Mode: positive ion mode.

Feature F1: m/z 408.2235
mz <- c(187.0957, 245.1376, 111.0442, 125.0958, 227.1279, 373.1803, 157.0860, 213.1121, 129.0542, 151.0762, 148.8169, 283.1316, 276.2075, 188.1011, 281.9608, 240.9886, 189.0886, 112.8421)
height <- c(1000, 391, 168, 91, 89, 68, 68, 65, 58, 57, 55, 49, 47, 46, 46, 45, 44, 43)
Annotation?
Ion C18H34NO9+, likely [M+NH4]+ of C18H30O9; structure open. Class: Carboxylic acids and derivatives. Confidence 0.94. RT = 8.2 min.
Annotated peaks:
111.0442 = C6H7O2+
125.0958 = C8H13O+
129.0542 = C6H9O3+
151.0762 = C9H11O2+
157.0860 = C8H13O3+
187.0957 = C9H15O4+
213.1121 = C11H17O4+
227.1279 = C12H19O4+
245.1376 = C12H21O5+
Ranked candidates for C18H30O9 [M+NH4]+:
CC(COC(=O)CCCCC(=O)O)OCC(C)OC(=O)CCCCC(=O)O: 19%
CC(COCC(C)OC(=O)CCCCC(=O)O)OC(=O)CCCCC(=O)O (in silico): 8%
something else: 73%

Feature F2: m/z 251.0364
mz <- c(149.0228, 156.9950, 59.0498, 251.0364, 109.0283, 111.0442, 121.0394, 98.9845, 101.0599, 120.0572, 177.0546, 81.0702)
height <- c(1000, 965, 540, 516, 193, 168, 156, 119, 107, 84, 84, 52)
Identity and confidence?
Composition C12H11O4S+; not identified further. Class: Benzene and substituted derivatives. Confidence 1.00. RT = 8.2 min.
Annotated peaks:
109.0283 = C6H5O2+
111.0442 = C6H7O2+
149.0228 = C8H5O3+
156.9950 = C6H5O3S+ (loss of C6H6O)
177.0546 = C10H9O3+ (loss of C2H2OS)
251.0364 = C12H11O4S+ (precursor)

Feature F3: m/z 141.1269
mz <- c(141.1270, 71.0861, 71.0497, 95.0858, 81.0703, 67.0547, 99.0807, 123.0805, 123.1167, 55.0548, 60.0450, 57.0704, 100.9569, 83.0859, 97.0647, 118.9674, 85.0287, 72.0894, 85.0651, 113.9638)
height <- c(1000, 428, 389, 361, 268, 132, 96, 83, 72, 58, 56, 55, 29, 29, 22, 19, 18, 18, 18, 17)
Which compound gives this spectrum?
Composition C9H17O+; not identified further. Confidence 1.00. RT = 8.3 min.
Annotated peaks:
55.0548 = C4H7+ (loss of C5H10O)
57.0704 = C4H9+ (loss of C5H8O)
67.0547 = C5H7+ (loss of C4H10O)
71.0497 = C4H7O+ (loss of C5H10)
71.0861 = C5H11+ (loss of C4H6O)
81.0703 = C6H9+ (loss of C3H8O)
83.0859 = C6H11+ (loss of C3H6O)
85.0651 = C5H9O+ (loss of C4H8)
95.0858 = C7H11+ (loss of C2H6O)
97.0647 = C6H9O+ (loss of C3H8)
99.0807 = C6H11O+ (loss of C3H6)
123.1167 = C9H15+ (loss of H2O)
141.1270 = C9H17O+ (precursor)

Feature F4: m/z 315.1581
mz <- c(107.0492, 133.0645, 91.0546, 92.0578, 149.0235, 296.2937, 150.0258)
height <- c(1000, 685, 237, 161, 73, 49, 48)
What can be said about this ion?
Tentative: Platyphyllonol (C19H22O4, [M+H]+), O=C(CCc1ccc(O)cc1)CC(O)CCc1ccc(O)cc1, or a close isomer. Belongs to Phenylpropanoids and polyketides > Diarylheptanoids. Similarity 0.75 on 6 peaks. RT = 8.3 min.
Annotated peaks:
107.0492 = C7H7O+
133.0645 = C9H9O+

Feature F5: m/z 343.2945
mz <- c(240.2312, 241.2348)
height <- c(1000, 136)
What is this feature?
Composition C19H39N2O3+; not identified further. Class: Carboxylic acids and derivatives. Confidence 1.00. RT = 8.3 min.
Annotated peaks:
240.2312 = C15H30NO+

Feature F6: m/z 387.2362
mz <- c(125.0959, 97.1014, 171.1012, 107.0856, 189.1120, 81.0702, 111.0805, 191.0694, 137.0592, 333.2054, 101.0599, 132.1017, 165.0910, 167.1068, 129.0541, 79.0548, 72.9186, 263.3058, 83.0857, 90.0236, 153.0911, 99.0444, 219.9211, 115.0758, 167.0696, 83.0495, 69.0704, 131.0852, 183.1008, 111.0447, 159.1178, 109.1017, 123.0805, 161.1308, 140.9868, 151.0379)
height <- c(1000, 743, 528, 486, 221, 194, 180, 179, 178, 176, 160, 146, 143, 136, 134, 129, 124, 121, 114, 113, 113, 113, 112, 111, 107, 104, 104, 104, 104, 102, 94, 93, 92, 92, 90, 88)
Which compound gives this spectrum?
Composition C20H35O7+; not identified further. Confidence 0.99. RT = 8.3 min.
Annotated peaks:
69.0704 = C5H9+
79.0548 = C6H7+
81.0702 = C6H9+
83.0495 = C5H7O+
83.0857 = C6H11+
97.1014 = C7H13+
99.0444 = C5H7O2+
101.0599 = C5H9O2+
107.0856 = C8H11+
109.1017 = C8H13+
111.0447 = C6H7O2+
111.0805 = C7H11O+
115.0758 = C6H11O2+
123.0805 = C8H11O+
125.0959 = C8H13O+
129.0541 = C6H9O3+
131.0852 = C10H11+
137.0592 = C8H9O2+
151.0379 = C8H7O3+
153.0911 = C9H13O2+
165.0910 = C10H13O2+
167.0696 = C9H11O3+
167.1068 = C10H15O2+
171.1012 = C9H15O3+
183.1008 = C10H15O3+
189.1120 = C9H17O4+
191.0694 = C11H11O3+
333.2054 = C20H29O4+ (loss of 3 H2O)

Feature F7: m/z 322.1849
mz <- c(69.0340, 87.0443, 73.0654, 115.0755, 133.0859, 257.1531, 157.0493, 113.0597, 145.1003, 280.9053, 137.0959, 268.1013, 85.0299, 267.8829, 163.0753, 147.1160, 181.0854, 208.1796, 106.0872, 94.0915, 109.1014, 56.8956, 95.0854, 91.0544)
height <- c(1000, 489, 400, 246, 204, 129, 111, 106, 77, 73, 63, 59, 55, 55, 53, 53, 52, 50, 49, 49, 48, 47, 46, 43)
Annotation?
Ion C14H28NO7+, likely [M+NH4]+ of C14H24O7; structure open. Confidence 0.92. RT = 8.3 min.
Annotated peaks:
69.0340 = C4H5O+
73.0654 = C4H9O+
87.0443 = C4H7O2+
91.0544 = C7H7+
95.0854 = C7H11+
109.1014 = C8H13+
113.0597 = C6H9O2+
115.0755 = C6H11O2+
133.0859 = C6H13O3+
137.0959 = C9H13O+
145.1003 = C11H13+
147.1160 = C11H15+
157.0493 = C7H9O4+
163.0753 = C10H11O2+
Ranked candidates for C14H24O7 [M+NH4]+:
CCOC(=O)CC(C)OC(=O)CC(C)OC(=O)CC(C)O: 39%
something else: 61%

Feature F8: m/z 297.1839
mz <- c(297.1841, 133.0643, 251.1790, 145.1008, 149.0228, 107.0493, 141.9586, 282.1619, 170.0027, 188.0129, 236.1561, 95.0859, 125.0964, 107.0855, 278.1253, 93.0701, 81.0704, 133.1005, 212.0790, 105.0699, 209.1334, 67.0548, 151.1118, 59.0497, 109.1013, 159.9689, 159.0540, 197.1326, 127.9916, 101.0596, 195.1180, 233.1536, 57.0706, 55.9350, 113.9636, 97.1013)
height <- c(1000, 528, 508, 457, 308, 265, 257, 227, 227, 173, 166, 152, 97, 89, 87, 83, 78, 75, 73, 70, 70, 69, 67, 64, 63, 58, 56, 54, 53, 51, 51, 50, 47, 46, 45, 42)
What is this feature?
Composition C20H25O2+; not identified further. Confidence 1.00. RT = 8.4 min.
Annotated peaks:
57.0706 = C4H9+
59.0497 = C3H7O+
67.0548 = C5H7+
81.0704 = C6H9+
93.0701 = C7H9+
95.0859 = C7H11+
97.1013 = C7H13+
101.0596 = C5H9O2+
105.0699 = C8H9+
107.0493 = C7H7O+
107.0855 = C8H11+
109.1013 = C8H13+
125.0964 = C8H13O+
133.0643 = C9H9O+
133.1005 = C10H13+
145.1008 = C11H13+
151.1118 = C10H15O+
197.1326 = C15H17+
233.1536 = C15H21O2+ (loss of C5H4)
236.1561 = C18H20+•
251.1790 = C19H23+ (loss of CH2O2)
282.1619 = C19H22O2+•
297.1841 = C20H25O2+ (precursor)

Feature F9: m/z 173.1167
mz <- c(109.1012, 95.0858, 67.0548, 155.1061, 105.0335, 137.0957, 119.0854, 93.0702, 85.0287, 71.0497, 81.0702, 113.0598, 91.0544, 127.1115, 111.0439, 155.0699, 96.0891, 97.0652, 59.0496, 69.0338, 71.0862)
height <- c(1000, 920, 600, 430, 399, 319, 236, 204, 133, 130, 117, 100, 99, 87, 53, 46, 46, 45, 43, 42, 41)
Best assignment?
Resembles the [M+H]+ spectrum of gamma-Decalactone (CCCCCCC1CCC(=O)O1, m/z 171.1380); the precursor differs by +O -CH2. 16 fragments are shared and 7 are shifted. That gives C9H16O3 ([M+H]+). The scaffold is a hypothesis. RT = 8.4 min.
Annotated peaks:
59.0496 = C3H7O+
67.0548 = C5H7+
69.0338 = C4H5O+
71.0497 = C4H7O+
71.0862 = C5H11+
81.0702 = C6H9+ (loss of C3H8O3)
85.0287 = C4H5O2+ (loss of C5H12O)
91.0544 = C7H7+ (loss of C2H10O3)
93.0702 = C7H9+ (loss of C2H8O3)
95.0858 = C7H11+ (loss of C2H6O3)
97.0652 = C6H9O+ (loss of C3H8O2)
109.1012 = C8H13+ (loss of CH2O2 + H2O)
111.0439 = C6H7O2+ (loss of C3H10O)
113.0598 = C6H9O2+ (loss of C3H8O)
119.0854 = C9H11+ (loss of 3 H2O)
137.0957 = C9H13O+ (loss of 2 H2O)
155.1061 = C9H15O2+ (loss of H2O)

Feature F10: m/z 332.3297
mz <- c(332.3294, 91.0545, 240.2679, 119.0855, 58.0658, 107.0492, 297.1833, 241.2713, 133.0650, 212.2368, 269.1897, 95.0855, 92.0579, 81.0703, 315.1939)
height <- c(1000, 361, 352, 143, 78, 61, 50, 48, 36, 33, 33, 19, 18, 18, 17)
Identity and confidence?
Benzyl-dimethyl-tetradecylammonium, CCCCCCCCCCCCCC[N+](C)(C)Cc1ccccc1 or a close isomer (C23H42N, [M]+). Class: Benzene and substituted derivatives. Confidence 0.91. RT = 8.4 min.
Annotated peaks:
58.0658 = C3H8N+
81.0703 = C6H9+
91.0545 = C7H7+
95.0855 = C7H11+
119.0855 = C9H11+
212.2368 = C14H30N+
240.2679 = C16H34N+ (loss of C7H8)
332.3294 = C23H42N+ (precursor)
Ranked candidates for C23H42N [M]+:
Benzyl-dimethyl-tetradecylammonium, CCCCCCCCCCCCCC[N+](C)(C)Cc1ccccc1: 91%
something else: 9%

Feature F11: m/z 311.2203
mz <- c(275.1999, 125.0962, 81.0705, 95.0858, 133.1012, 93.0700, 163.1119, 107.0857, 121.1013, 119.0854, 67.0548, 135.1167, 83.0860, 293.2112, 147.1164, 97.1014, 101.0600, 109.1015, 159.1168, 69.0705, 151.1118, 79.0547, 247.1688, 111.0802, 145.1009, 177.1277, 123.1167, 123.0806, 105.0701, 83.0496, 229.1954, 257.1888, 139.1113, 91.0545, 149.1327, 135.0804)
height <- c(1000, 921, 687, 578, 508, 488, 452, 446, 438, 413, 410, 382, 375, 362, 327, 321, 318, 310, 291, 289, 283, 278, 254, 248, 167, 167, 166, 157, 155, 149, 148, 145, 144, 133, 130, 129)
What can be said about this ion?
Composition C18H31O4+; not identified further. Class: Fatty Acyls. Confidence 1.00. RT = 8.4 min.
Annotated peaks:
67.0548 = C5H7+
69.0705 = C5H9+
79.0547 = C6H7+
81.0705 = C6H9+
83.0496 = C5H7O+
83.0860 = C6H11+
91.0545 = C7H7+
93.0700 = C7H9+
95.0858 = C7H11+
97.1014 = C7H13+
101.0600 = C5H9O2+
105.0701 = C8H9+
107.0857 = C8H11+
109.1015 = C8H13+
111.0802 = C7H11O+
119.0854 = C9H11+
121.1013 = C9H13+
123.0806 = C8H11O+
123.1167 = C9H15+
125.0962 = C8H13O+
133.1012 = C10H13+
135.0804 = C9H11O+
135.1167 = C10H15+
139.1113 = C9H15O+
145.1009 = C11H13+
147.1164 = C11H15+
149.1327 = C11H17+
151.1118 = C10H15O+
159.1168 = C12H15+
163.1119 = C11H15O+
177.1277 = C12H17O+
229.1954 = C17H25+ (loss of CH6O4)
247.1688 = C16H23O2+ (loss of C2H8O2)
257.1888 = C18H25O+ (loss of 3 H2O)
275.1999 = C18H27O2+ (loss of 2 H2O)
293.2112 = C18H29O3+ (loss of H2O)

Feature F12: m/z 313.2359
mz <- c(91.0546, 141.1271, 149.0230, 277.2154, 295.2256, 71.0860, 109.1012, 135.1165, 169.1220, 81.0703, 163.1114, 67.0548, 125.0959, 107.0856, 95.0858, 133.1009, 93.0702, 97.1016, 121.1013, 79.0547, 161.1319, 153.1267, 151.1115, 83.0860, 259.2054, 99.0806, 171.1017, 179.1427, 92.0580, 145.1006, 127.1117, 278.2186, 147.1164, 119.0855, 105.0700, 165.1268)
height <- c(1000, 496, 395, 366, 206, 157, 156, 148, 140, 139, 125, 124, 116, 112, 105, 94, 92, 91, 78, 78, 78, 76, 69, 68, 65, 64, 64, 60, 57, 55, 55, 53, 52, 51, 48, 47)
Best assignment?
Composition C18H33O4+; not identified further. Confidence 1.00. RT = 8.6 min.
Annotated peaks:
67.0548 = C5H7+
71.0860 = C5H11+
79.0547 = C6H7+
81.0703 = C6H9+
83.0860 = C6H11+
91.0546 = C7H7+
93.0702 = C7H9+
95.0858 = C7H11+
97.1016 = C7H13+
99.0806 = C6H11O+
105.0700 = C8H9+
107.0856 = C8H11+
109.1012 = C8H13+
119.0855 = C9H11+
121.1013 = C9H13+
125.0959 = C8H13O+
127.1117 = C8H15O+
133.1009 = C10H13+
135.1165 = C10H15+
141.1271 = C9H17O+
145.1006 = C11H13+
147.1164 = C11H15+
151.1115 = C10H15O+
153.1267 = C10H17O+
161.1319 = C12H17+
163.1114 = C11H15O+
165.1268 = C11H17O+
169.1220 = C10H17O2+
171.1017 = C9H15O3+
179.1427 = C12H19O+
259.2054 = C18H27O+ (loss of 3 H2O)
277.2154 = C18H29O2+ (loss of 2 H2O)
295.2256 = C18H31O3+ (loss of H2O)

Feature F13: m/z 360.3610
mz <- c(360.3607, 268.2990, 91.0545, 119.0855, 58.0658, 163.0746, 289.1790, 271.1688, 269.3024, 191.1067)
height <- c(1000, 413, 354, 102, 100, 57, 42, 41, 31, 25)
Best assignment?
Cetalkonium, CCCCCCCCCCCCCCCC[N+](C)(C)Cc1ccccc1 or a close isomer (C25H46N, [M]+). Class: Benzene and substituted derivatives. Confidence 0.91. RT = 8.6 min.
Annotated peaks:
58.0658 = C3H8N+
91.0545 = C7H7+
119.0855 = C9H11+
268.2990 = C18H38N+ (loss of C7H8)
360.3607 = C25H46N+ (precursor)
Ranked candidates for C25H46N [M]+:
Cetalkonium, CCCCCCCCCCCCCCCC[N+](C)(C)Cc1ccccc1: 91%
something else: 9%

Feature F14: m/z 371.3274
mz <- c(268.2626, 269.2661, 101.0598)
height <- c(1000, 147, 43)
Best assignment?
Composition C21H43N2O3+; not identified further. Confidence 1.00. RT = 8.6 min.
Annotated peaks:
101.0598 = C5H9O2+
268.2626 = C17H34NO+

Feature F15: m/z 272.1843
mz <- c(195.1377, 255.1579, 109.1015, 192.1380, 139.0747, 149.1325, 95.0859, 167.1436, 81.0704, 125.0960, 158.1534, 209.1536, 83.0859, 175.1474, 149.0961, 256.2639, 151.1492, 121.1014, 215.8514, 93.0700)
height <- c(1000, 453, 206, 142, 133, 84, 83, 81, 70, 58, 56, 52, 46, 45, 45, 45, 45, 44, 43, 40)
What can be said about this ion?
Composition C14H26NO4+; not identified further. Confidence 1.00. RT = 8.8 min.
Annotated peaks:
81.0704 = C6H9+
83.0859 = C6H11+
93.0700 = C7H9+
95.0859 = C7H11+
109.1015 = C8H13+
121.1014 = C9H13+
125.0960 = C8H13O+
139.0747 = C8H11O2+
149.0961 = C10H13O+
149.1325 = C11H17+
158.1534 = C9H20NO+
167.1436 = C11H19O+
175.1474 = C13H19+ (loss of CH7NO4)
192.1380 = C12H18NO+ (loss of C2H8O3)
195.1377 = C12H19O2+ (loss of C2H7NO2)
209.1536 = C13H21O2+ (loss of CH5NO2)
255.1579 = C14H23O4+ (loss of NH3)

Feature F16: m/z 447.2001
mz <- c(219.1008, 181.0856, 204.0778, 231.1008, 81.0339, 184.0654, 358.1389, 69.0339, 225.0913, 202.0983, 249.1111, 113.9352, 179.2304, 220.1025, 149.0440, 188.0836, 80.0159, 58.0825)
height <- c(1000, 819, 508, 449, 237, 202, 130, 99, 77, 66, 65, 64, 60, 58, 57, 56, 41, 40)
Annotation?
Level 3: C24H30O8 | [M+H]+ | epiyangambin or isomer | COc1cc(C2OCC3C(c4cc(OC)c(OC)c(OC)c4)OCC23)cc(OC)c1OC. Compound class: Lignans, neolignans and related compounds > Furanoid lignans. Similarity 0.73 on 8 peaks. RT = 8.8 min.
Annotated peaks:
81.0339 = C5H5O+
181.0856 = C10H13O3+
204.0778 = C12H12O3+•
219.1008 = C13H15O3+
231.1008 = C14H15O3+
249.1111 = C14H17O4+

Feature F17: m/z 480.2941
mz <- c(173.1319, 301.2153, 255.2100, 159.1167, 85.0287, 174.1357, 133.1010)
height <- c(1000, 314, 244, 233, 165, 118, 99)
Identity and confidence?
Composition C26H42NO7+; not identified further. Class: Prenol lipids. Confidence 0.99. RT = 8.8 min.
Annotated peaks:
85.0287 = C4H5O2+
133.1010 = C10H13+
159.1167 = C12H15+
173.1319 = C13H17+
255.2100 = C19H27+
301.2153 = C20H29O2+

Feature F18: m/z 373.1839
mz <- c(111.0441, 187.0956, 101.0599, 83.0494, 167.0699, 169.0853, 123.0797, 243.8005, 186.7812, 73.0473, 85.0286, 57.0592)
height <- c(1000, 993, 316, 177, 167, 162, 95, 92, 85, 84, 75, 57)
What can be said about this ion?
Composition C18H29O8+; not identified further. Confidence 0.96. RT = 8.9 min.
Annotated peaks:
83.0494 = C5H7O+
85.0286 = C4H5O2+
101.0599 = C5H9O2+
111.0441 = C6H7O2+
123.0797 = C8H11O+
167.0699 = C9H11O3+
169.0853 = C9H13O3+
187.0956 = C9H15O4+

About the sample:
The study covers: Bacteria, Fungi
Mass spectrometer: Q Exactive Plus
This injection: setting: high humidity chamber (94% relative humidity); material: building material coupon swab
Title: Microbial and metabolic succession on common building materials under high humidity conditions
